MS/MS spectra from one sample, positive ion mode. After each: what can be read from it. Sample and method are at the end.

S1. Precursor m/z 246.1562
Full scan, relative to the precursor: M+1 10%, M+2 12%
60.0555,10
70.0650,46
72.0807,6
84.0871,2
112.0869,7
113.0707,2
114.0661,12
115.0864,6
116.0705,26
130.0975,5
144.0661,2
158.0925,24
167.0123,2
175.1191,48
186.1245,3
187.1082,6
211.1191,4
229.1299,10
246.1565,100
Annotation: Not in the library, but it fragments like Valylarginine (CC(C)C(N)C(=O)NC(CCCN=C(N)N)C(=O)O) offset by -28.0313 = -C2H4. 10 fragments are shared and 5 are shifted. Formula C9H19N5O3, [M+H]+. The scaffold is a hypothesis. It comes off at 550 s. Collision energy 35.
Peak assignments: 246.1565: precursor; 229.1299: C9H17N4O3+ (loss of NH3); 211.1191: C9H15N4O2+ (loss of H2O + NH3); 187.1082: C8H15N2O3+ (loss of CH5N3); 186.1245: C8H16N3O2+ (loss of CH4N2O); 175.1191: C6H15N4O2+ (loss of C3H5NO); 158.0925: C6H12N3O2+ (loss of C3H8N2O); 130.0975: C5H12N3O+ (loss of C4H8N2O2); 116.0705: C5H10NO2+ (loss of C4H10N4O); 115.0864: C5H11N2O+ (loss of C4H9N3O2); 114.0661: C4H8N3O+ (loss of C5H12N2O2); 113.0707: C5H9N2O+ (loss of C4H11N3O2); 112.0869: C5H10N3+ (loss of C4H10N2O3); 72.0807: C4H10N+ (loss of C5H10N4O3); 70.0650: C4H8N+ (loss of C5H12N4O3)

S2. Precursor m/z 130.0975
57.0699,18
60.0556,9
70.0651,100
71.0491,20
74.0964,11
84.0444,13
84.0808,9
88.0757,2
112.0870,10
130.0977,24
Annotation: Ion formula C5H12N3O+; adduct and structure open. May be an in-source fragment. It comes off at 547 s. Collision energy 35.
Peak assignments: 130.0977: precursor; 112.0870: C5H10N3+ (loss of H2O); 84.0444: C4H6NO+ (loss of CH6N2); 74.0964: C4H12N+ (loss of CN2O); 71.0491: C4H7O+ (loss of CH5N3); 70.0651: C4H8N+ (loss of CH4N2O); 57.0699: C4H9+ (loss of CH3N3O)

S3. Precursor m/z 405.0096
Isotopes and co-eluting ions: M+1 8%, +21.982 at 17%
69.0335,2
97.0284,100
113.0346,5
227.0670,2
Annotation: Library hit: Uridine 5'-diphosphate; C9H14N2O12P2; [M+H]+; O=c1nc(O)ccn1C1OC(COP(=O)(O)OP(=O)(O)O)C(O)C1O. Class: Pyrimidine nucleotides. It comes off at 557 s. Collision energy 35.
Peak assignments: 113.0346: C4H5N2O2+ (piece *n1ccc(O)nc1=O); 97.0284: C5H5O2+; 69.0335: C4H5O+

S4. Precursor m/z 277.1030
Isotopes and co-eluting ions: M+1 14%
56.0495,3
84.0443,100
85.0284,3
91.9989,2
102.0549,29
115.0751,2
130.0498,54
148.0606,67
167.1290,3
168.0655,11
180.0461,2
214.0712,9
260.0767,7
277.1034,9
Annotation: Level 2: .gamma.-Glutamyl-L-glutamic Acid | C10H16N2O7 | [M+H]+ | NC(CCC(=O)NC(CCC(=O)O)C(=O)O)C(=O)O. Class: Carboxylic acids and derivatives. It comes off at 557 s. Collision energy 35.
Peak assignments: 277.1034: precursor; 260.0767: C10H14NO7+ (loss of NH3); 214.0712: C9H12NO5+ (loss of CH5NO2); 168.0655: C8H10NO3+ (loss of C2H7NO4); 148.0606: C5H10NO4+ (piece *NC(CCC(=O)O)C(=O)O); 130.0498: C5H8NO3+ (piece *C(=O)CCC(N)C(=O)O); 102.0549: C4H8NO2+ (piece *CCC(N)C(=O)O); 85.0284: C4H5O2+ (loss of C6H12N2O5); 84.0443: C4H6NO+ (loss of C6H11NO6); 56.0495: C3H6N+

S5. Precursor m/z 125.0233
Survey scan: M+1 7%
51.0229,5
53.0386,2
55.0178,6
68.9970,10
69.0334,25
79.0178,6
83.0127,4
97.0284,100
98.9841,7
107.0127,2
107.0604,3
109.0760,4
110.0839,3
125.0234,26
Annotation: Ion formula C6H5O3+; adduct and structure open. May be an in-source fragment. It comes off at 544 s. Collision energy 35.
Peak assignments: 125.0234: precursor; 97.0284: C5H5O2+ (loss of CO); 79.0178: C5H3O+ (loss of CH2O2); 69.0334: C4H5O+ (loss of C2O2); 68.9970: C3HO2+ (loss of C3H4O); 55.0178: C3H3O+ (loss of C3H2O2); 51.0229: C4H3+ (loss of C2H2O3)

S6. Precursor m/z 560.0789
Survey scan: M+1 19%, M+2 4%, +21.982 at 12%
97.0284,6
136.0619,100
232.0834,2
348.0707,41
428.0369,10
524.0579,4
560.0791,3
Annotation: Adenosine 5'-diphosphoribose, Nc1ncnc2c1ncn2C1OC(COP(=O)(O)OP(=O)(O)OCC(O)C(O)C(O)C=O)C(O)C1O or a close isomer (C15H23N5O14P2, [M+H]+). Likely class: Purine nucleotides. It comes off at 544 s. Collision energy 35.
Chance of each structure for C15H23N5O14P2 [M+H]+: Adenosine 5'-diphosphoribose, Nc1ncnc2c1ncn2C1OC(COP(=O)(O)OP(=O)(O)OCC2OC(O)C(O)C2O)C(O)C1O, p=0.13; other, p=0.87
Peak assignments: 560.0791: precursor; 428.0369: C10H16N5O10P2+ (loss of C5H8O4); 348.0707: C10H15N5O7P+; 136.0619: C5H6N5+; 97.0284: C5H5O2+

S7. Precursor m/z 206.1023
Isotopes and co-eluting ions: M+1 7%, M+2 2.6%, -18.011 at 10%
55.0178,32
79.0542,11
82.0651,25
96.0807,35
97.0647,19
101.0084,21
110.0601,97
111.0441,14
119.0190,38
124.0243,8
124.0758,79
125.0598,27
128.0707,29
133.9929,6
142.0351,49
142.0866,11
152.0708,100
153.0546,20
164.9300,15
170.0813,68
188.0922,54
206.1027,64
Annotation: C8H16NO5+; most likely C8H15NO5 as [M+H]+. No structure assigned. It comes off at 519 s. Collision energy 35.
Chance of each structure for C8H15NO5 [M+H]+: NC(CCC(=O)O)C(O)CCC(=O)O (in silico), p=0.06; 3-amino-4-hydroxyoctanedioic acid, NC(CC(=O)O)C(O)CCCC(=O)O, p=0.03; NC(CCCC(=O)O)C(O)CC(=O)O (in silico), p=0.03; other, p=0.88
Peak assignments: 206.1027: precursor; 188.0922: C8H14NO4+ (loss of H2O); 170.0813: C8H12NO3+ (loss of 2 H2O); 153.0546: C8H9O3+ (loss of 2 H2O + NH3); 152.0708: C8H10NO2+ (loss of 3 H2O); 142.0866: C7H12NO2+ (loss of CH2O2 + H2O); 128.0707: C6H10NO2+ (loss of C2H6O3); 125.0598: C7H9O2+ (loss of CH7NO3); 124.0758: C7H10NO+ (loss of CH6O4); 124.0243: C2H6NO5+ (loss of C6H10); 111.0441: C6H7O2+ (loss of C2H9NO3); 110.0601: C6H8NO+ (loss of C2H8O4); 97.0647: C6H9O+ (loss of C2H7NO4); 96.0807: C6H10N+ (loss of C2H6O5); 82.0651: C5H8N+ (loss of C3H8O5); 79.0542: C6H7+ (loss of C2H9NO5); 55.0178: C3H3O+ (loss of C5H13NO4)

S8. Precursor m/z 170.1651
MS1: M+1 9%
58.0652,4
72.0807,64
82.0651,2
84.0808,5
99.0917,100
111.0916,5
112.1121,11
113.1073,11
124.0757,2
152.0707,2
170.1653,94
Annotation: C9H20N3+; most likely C9H19N3 as [M+H]+. No structure assigned. It comes off at 514 s. Collision energy 35.
Peak assignments: 170.1653: precursor; 113.1073: C6H13N2+ (loss of C3H7N); 112.1121: C7H14N+ (loss of C2H6N2); 111.0916: C6H11N2+ (loss of C3H9N); 99.0917: C5H11N2+ (loss of C4H9N); 84.0808: C5H10N+ (loss of C4H10N2); 72.0807: C4H10N+ (loss of C5H10N2)

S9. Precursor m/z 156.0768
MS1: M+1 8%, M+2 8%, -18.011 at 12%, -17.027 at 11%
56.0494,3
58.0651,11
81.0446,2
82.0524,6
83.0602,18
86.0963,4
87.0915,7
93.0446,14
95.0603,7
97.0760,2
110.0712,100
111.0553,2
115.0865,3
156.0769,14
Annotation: histidine, C6H9N3O2, [M+H]+, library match (level 2). SMILES C(c1cnc[nH]1)C(N)C(=O)O. Belongs to Organic acids and derivatives > Carboxylic acids and derivatives. It comes off at 554 s. Collision energy 35.
Peak assignments: 156.0769: precursor; 111.0553: C5H7N2O+ (loss of CH3NO); 110.0712: C5H8N3+ histidine immonium; 95.0603: C5H7N2+ (loss of CH3NO2); 93.0446: C5H5N2+ (loss of CH5NO2); 83.0602: C4H7N2+ (piece *Cc1cnc[nH]1); 81.0446: C4H5N2+ (piece *Cc1cnc[nH]1); 56.0494: C3H6N+ (loss of C3H4N2O2)

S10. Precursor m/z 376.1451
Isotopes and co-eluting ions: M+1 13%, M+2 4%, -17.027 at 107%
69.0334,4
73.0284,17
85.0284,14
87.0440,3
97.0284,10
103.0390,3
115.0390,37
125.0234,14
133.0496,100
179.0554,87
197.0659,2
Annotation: [M+NH4]+ of Lactobionic acid (C12H22O12); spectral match. O=C(O)C(O)C(O)C(OC1OC(CO)C(O)C(O)C1O)C(O)CO A positional isomer or stereoisomer could give the same spectrum. Belongs to Lipids and lipid-like molecules / Fatty Acyls. It comes off at 542 s. Collision energy 35.
Peak assignments: 197.0659: C6H13O7+ (loss of C6H13NO5); 179.0554: C6H11O6+ (loss of C6H15NO6); 133.0496: C5H9O4+; 125.0234: C6H5O3+; 115.0390: C5H7O3+; 103.0390: C4H7O3+; 97.0284: C5H5O2+; 87.0440: C4H7O2+; 85.0284: C4H5O2+; 73.0284: C3H5O2+; 69.0334: C4H5O+

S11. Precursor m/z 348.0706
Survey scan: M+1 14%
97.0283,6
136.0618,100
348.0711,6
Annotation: Ion formula C10H15N5O7P+; adduct and structure open. May be an in-source fragment. It comes off at 547 s. Collision energy 35.
Peak assignments: 348.0711: precursor; 136.0618: C5H6N5+; 97.0283: C5H5O2+

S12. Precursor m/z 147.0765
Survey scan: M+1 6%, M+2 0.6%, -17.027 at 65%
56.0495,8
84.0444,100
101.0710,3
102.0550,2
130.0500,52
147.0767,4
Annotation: Level 2: Glutamine | C5H10N2O3 | [M+H]+ | N=C(O)CCC(N)C(=O)O. Class: Organic acids and derivatives > Carboxylic acids and derivatives. It comes off at 494 s. Collision energy 35.
Peak assignments: 147.0767: precursor; 130.0500: C5H8NO3+ (loss of NH3); 102.0550: C4H8NO2+ (loss of CH3NO); 101.0710: C4H9N2O+ (loss of CH2O2); 84.0444: C4H6NO+ (loss of CH5NO2); 56.0495: C3H6N+ (loss of C2H5NO3)

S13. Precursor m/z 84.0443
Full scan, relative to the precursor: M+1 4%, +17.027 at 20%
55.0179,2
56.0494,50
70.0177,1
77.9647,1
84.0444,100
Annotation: Ion formula C4H6NO+; adduct and structure open. May be an in-source fragment. It comes off at 523 s. Collision energy 35.
Peak assignments: 84.0444: precursor; 56.0494: C3H6N+ (loss of CO)

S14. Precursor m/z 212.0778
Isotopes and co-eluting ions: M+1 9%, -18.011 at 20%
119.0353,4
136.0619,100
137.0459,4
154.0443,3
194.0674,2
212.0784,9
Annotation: C7H10N5O3+; most likely C7H9N5O3 as [M+H]+. No structure assigned. Likely class: Imidazopyrimidines. It comes off at 514 s. Collision energy 35.
Chance of each structure for C7H9N5O3 [M+H]+: 2-(6-aminopurin-9-yl)ethane-1,1,2-triol, Nc1ncnc2c1ncn2C(O)C(O)O, p=0.33; Nc1ncnc2c1ncn2C(O)(O)CO (in silico), p=0.07; other, p=0.60
Peak assignments: 212.0784: precursor; 136.0619: C5H6N5+ (loss of C2H4O3); 119.0353: C5H3N4+ (loss of C2H7NO3)

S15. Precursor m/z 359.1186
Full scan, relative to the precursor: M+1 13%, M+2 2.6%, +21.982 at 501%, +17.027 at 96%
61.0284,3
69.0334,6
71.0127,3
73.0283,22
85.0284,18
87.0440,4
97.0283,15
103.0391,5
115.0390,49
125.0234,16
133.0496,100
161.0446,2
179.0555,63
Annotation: [M+H]+ of Lactobionic acid (C12H22O12); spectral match. O=C(O)C(O)C(O)C(OC1OC(CO)C(O)C(O)C1O)C(O)CO Regioisomers cannot be ruled out by MS2. (Lipids and lipid-like molecules / Fatty Acyls). It comes off at 547 s. Collision energy 35.
Peak assignments: 179.0555: C6H11O6+ (loss of C6H12O6); 161.0446: C6H9O5+ (loss of C6H14O7); 133.0496: C5H9O4+; 125.0234: C6H5O3+; 115.0390: C5H7O3+; 103.0391: C4H7O3+; 97.0283: C5H5O2+; 87.0440: C4H7O2+; 85.0284: C4H5O2+; 73.0283: C3H5O2+; 69.0334: C4H5O+; 61.0284: C2H5O2+

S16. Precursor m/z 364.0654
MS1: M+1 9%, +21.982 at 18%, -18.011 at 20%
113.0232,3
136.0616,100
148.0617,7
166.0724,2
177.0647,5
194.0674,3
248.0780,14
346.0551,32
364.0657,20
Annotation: C10H15N5O8P+; most likely C10H14N5O8P as [M+H]+. No structure assigned. It comes off at 514 s. Collision energy 35.
Chance of each structure for C10H14N5O8P [M+H]+: Fosdenopterin, Nc1nc2c(c(=O)[nH]1)NC1C(N2)OC2COP(=O)(O)OC2C1(O)O, p=0.07; Nc1ncnc2c1ncn2C1(O)OC(COP(=O)(O)O)C(O)C1O (in silico), p=0.03; other, p=0.90
Peak assignments: 364.0657: precursor; 346.0551: C10H13N5O7P+ (loss of H2O); 148.0617: C6H6N5+; 136.0616: C5H6N5+

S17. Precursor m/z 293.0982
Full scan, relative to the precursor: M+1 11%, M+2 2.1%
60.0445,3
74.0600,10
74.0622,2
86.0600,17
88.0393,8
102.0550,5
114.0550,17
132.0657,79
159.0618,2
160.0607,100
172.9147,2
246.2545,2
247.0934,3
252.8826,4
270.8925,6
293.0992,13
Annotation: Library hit: EDTA; C10H16N2O8; [M+H]+; O=C(O)CN(CCN(CC(=O)O)CC(=O)O)CC(=O)O. Compound class: Carboxylic acids and derivatives. It comes off at 537 s. Collision energy 35.
Peak assignments: 293.0992: precursor; 247.0934: C9H15N2O6+ (loss of CH2O2); 160.0607: C6H10NO4+ (piece *CCN(CC(=O)O)CC(=O)O); 132.0657: C5H10NO3+ (loss of C5H7NO5); 114.0550: C5H8NO2+ (loss of C5H9NO6); 102.0550: C4H8NO2+ (loss of C6H9NO6); 88.0393: C3H6NO2+; 86.0600: C4H8NO+; 74.0600: C3H8NO+; 60.0445: C2H6NO+

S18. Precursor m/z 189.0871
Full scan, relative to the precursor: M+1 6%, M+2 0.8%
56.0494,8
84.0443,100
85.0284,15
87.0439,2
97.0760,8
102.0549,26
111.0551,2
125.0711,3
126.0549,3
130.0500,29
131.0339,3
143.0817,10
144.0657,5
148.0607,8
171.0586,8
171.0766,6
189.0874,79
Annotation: C7H13N2O4+; most likely C7H12N2O4 as [M+H]+. No structure assigned. Likely class: Carboxylic acids and derivatives. It comes off at 517 s. Collision energy 35.
Chance of each structure for C7H12N2O4 [M+H]+: 2-(1-aminoethylideneamino)pentanedioic acid, CC(N)=NC(CCC(=O)O)C(=O)O, p=0.39; 2-(ethyldiazenyl)pentanedioic acid, CCN=NC(CCC(=O)O)C(=O)O, p=0.06; 2-(methyliminomethylamino)pentanedioic acid, CN=CNC(CCC(=O)O)C(=O)O, p=0.05; other, p=0.50
Peak assignments: 189.0874: precursor; 171.0766: C7H11N2O3+ (loss of H2O); 148.0607: C5H10NO4+ (loss of C2H3N); 144.0657: C6H10NO3+ (loss of CH3NO); 143.0817: C6H11N2O2+ (loss of CH2O2); 130.0500: C5H8NO3+ (loss of C2H5NO); 102.0549: C4H8NO2+ (loss of C3H5NO2); 97.0760: C5H9N2+ (loss of C2H4O4); 85.0284: C4H5O2+ (loss of C3H8N2O2); 84.0443: C4H6NO+ (loss of C3H7NO3); 56.0494: C3H6N+ (loss of C4H7NO4)

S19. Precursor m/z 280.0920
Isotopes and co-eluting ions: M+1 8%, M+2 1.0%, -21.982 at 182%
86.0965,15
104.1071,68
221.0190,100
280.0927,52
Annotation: Best structure, with high confidence: Glycero-3-phosphocholine, C[N+](C)(C)CCOP(=O)([O-])OCC(O)CO (C8H20NO6P, [M+Na]+). Likely class: Glycerophospholipids. It comes off at 494 s. Collision energy 35.
Chance of each structure for C8H20NO6P [M+Na]+: Glycero-3-phosphocholine, C[N+](C)(C)CCOP(=O)([O-])OCC(O)CO, p=0.98; other, p=0.02
Peak assignments: 280.0927: precursor; 221.0190: C5H11NaO6P+ (piece *CCOP(=O)([O-])OCC(O)CO); 104.1071: C5H14NO+ choline; 86.0965: C5H12N+ (loss of C3H8NaO6P)

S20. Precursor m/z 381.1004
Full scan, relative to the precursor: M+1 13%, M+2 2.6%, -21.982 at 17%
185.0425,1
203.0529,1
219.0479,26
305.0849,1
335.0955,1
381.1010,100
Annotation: Level 2: Lactobionic acid | C12H22O12 | [M+Na]+ | O=C(O)C(O)C(O)C(OC1OC(CO)C(O)C(O)C1O)C(O)CO Regioisomers cannot be ruled out by MS2. Class: Lipids and lipid-like molecules / Fatty Acyls. It comes off at 548 s. Collision energy 35.
Peak assignments: 381.1010: precursor; 335.0955: C11H20NaO10+ (loss of CH2O2); 305.0849: C10H18NaO9+ (loss of C2H4O3); 219.0479: C6H12NaO7+ (loss of C6H10O5); 203.0529: C6H12NaO6+ (loss of C6H10O6); 185.0425: C6H10NaO5+ (loss of C6H12O7)

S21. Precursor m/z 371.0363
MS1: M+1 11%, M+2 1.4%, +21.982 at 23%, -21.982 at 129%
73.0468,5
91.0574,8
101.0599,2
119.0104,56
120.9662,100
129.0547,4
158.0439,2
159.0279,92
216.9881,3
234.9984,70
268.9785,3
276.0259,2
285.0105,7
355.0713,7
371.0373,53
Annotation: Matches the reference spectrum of Inosine-5'-monophosphate. Formula C10H13N4O8P, ion [M+Na]+, structure O=c1[nH]cnc2c1ncn2C1OC(COP(=O)(O)O)C(O)C1O. Belongs to Purine nucleotides. It comes off at 524 s. Collision energy 35.
Peak assignments: 371.0373: precursor; 119.0104: C5H4NaO2+

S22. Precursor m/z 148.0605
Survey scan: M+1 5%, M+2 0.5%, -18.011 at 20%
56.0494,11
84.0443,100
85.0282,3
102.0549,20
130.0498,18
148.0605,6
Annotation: glutamic acid, C5H9NO4, [M+H]+, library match (level 2). SMILES O=C(O)C(N)CCC(=O)O. Compound class: Organic acids and derivatives > Carboxylic acids and derivatives. It comes off at 529 s. Collision energy 35.
Peak assignments: 148.0605: precursor; 130.0498: C5H8NO3+ (loss of H2O); 102.0549: C4H8NO2+ (loss of CH2O2); 85.0282: C4H5O2+ (loss of CH5NO2); 84.0443: C4H6NO+ (loss of CH2O2 + H2O); 56.0494: C3H6N+ (loss of C2H4O4)

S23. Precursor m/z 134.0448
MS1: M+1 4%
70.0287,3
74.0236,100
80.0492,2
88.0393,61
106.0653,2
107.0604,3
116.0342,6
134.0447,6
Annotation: Best structure, with high confidence: Aspartic acid, NC(CC(=O)O)C(=O)O (C4H7NO4, [M+H]+). Likely class: Carboxylic acids and derivatives. It comes off at 536 s. Collision energy 35.
Chance of each structure for C4H7NO4 [M+H]+: Aspartic acid, NC(CC(=O)O)C(=O)O, p=0.97; other, p=0.03
Peak assignments: 134.0447: precursor; 116.0342: C4H6NO3+ (loss of H2O); 88.0393: C3H6NO2+ (loss of CH2O2); 74.0236: C2H4NO2+ (loss of C2H4O2)

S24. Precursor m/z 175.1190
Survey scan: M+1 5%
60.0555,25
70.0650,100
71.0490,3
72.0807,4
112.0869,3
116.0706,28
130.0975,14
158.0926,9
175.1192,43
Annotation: Neutral formula C6H14N4O2 ([M+H]+); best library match Arginine, SMILES N=C(N)NCCCC(N)C(=O)O. (Organic acids and derivatives / Carboxylic acids and derivatives). It comes off at 550 s. Collision energy 35.
Peak assignments: 175.1192: precursor; 158.0926: C6H12N3O2+ (loss of NH3); 130.0975: C5H12N3O+ (loss of CH3NO); 116.0706: C5H10NO2+ (piece *CCCC(N)C(=O)O); 112.0869: C5H10N3+ (loss of CH5NO2); 72.0807: C4H10N+ (loss of C2H5N3O2); 71.0490: C4H7O+ (loss of C2H8N4O); 70.0650: C4H8N+ (loss of C2H7N3O2)

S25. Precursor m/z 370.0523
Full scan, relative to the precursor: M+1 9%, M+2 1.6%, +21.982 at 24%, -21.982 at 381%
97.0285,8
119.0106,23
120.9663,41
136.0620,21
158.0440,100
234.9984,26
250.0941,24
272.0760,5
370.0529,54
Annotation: Level 2: adenosine 5'-monophosphate | C10H14N5O7P | [M+Na]+ | Nc1ncnc2c1ncn2C1OC(COP(=O)(O)O)C(O)C1O. Belongs to Nucleosides, nucleotides, and analogues > Purine nucleotides. It comes off at 516 s. Collision energy 35.
Peak assignments: 370.0529: precursor; 136.0620: C5H6N5+ protonated adenine; 119.0106: C5H4NaO2+; 97.0285: C5H5O2+

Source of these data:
Source: Homo sapiens
Instrument: Thermo Orbitrap Fusion Lumos Tribrid
Sample: method: HILIC positive mode; clinical group: leukemia; material: pre-infusion CD19 CAR-T cells; outcome: Short term responders; sample source: CAR-T cells
Dataset: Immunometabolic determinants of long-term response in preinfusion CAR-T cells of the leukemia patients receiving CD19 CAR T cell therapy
